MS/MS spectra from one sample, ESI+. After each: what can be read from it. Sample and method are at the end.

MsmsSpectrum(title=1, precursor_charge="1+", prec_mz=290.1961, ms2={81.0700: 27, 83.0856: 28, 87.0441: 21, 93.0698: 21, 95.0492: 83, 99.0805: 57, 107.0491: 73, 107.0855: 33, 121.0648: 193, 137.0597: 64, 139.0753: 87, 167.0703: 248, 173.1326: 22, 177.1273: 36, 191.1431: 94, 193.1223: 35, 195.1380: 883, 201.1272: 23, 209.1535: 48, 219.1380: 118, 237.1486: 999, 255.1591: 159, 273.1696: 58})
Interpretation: The ion is C14H28NO5+. It comes off at 400 s.
Fragment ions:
  m/z 273.1696 C14H25O5+
  m/z 255.1591 C14H23O4+
  m/z 237.1486 C14H21O3+
  m/z 219.1380 C14H19O2+
  m/z 209.1535 C13H21O2+
  m/z 195.1380 C12H19O2+
  m/z 191.1431 C13H19O+
  m/z 139.0753 C8H11O2+
  m/z 137.0597 C8H9O2+
  m/z 121.0648 C8H9O+
  m/z 107.0491 C7H7O+
  m/z 99.0805 C6H11O+
  m/z 95.0492 C6H7O+

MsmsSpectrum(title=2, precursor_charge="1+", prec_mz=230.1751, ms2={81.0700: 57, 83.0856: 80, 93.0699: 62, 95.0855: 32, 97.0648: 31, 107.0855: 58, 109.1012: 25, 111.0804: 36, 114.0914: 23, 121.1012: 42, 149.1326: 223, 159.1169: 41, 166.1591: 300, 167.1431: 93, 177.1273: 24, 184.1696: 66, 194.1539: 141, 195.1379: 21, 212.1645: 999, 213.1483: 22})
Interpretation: C12H24NO3+; most likely C12H23NO3 as [M+H]+. No structure assigned. Likely class: Fatty Acyls. It comes off at 400 s.
Fragment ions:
  m/z 212.1645 C12H22NO2+
  m/z 194.1539 C12H20NO+
  m/z 184.1696 C11H22NO+
  m/z 167.1431 C11H19O+
  m/z 166.1591 C11H20N+
  m/z 159.1169 C12H15+
  m/z 149.1326 C11H17+
  m/z 121.1012 C9H13+
  m/z 107.0855 C8H11+
  m/z 93.0699 C7H9+
  m/z 83.0856 C6H11+
  m/z 81.0700 C6H9+
Possible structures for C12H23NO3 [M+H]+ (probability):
  12-amino-12-oxododecanoic acid, NC(=O)CCCCCCCCCCC(=O)O (in silico), p=0.21
  other, p=0.79

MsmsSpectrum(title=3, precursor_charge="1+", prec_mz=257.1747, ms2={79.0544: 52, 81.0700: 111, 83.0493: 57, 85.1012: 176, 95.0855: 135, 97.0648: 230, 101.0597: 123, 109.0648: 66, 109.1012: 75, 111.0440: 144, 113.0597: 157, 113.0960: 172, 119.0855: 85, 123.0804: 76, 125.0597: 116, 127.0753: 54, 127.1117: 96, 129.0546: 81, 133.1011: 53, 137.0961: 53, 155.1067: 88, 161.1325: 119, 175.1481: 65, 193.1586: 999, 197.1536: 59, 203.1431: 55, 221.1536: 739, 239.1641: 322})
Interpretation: The ion is C14H25O4+. It comes off at 400 s.
Fragment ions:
  m/z 239.1641 C14H23O3+
  m/z 221.1536 C14H21O2+
  m/z 203.1431 C14H19O+
  m/z 197.1536 C12H21O2+
  m/z 193.1586 C13H21O+
  m/z 175.1481 C13H19+
  m/z 161.1325 C12H17+
  m/z 155.1067 C9H15O2+
  m/z 137.0961 C9H13O+
  m/z 133.1011 C10H13+
  m/z 129.0546 C6H9O3+
  m/z 127.1117 C8H15O+
  m/z 127.0753 C7H11O2+
  m/z 125.0597 C7H9O2+
  m/z 123.0804 C8H11O+
  m/z 119.0855 C9H11+
  m/z 113.0960 C7H13O+
  m/z 113.0597 C6H9O2+
  m/z 111.0440 C6H7O2+
  m/z 109.1012 C8H13+
  m/z 109.0648 C7H9O+
  m/z 101.0597 C5H9O2+
  m/z 97.0648 C6H9O+
  m/z 95.0855 C7H11+
  m/z 85.1012 C6H13+
  m/z 83.0493 C5H7O+
  m/z 81.0700 C6H9+
  m/z 79.0544 C6H7+

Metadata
Source given for the study: environmental samples
MS platform: Q Exactive
Study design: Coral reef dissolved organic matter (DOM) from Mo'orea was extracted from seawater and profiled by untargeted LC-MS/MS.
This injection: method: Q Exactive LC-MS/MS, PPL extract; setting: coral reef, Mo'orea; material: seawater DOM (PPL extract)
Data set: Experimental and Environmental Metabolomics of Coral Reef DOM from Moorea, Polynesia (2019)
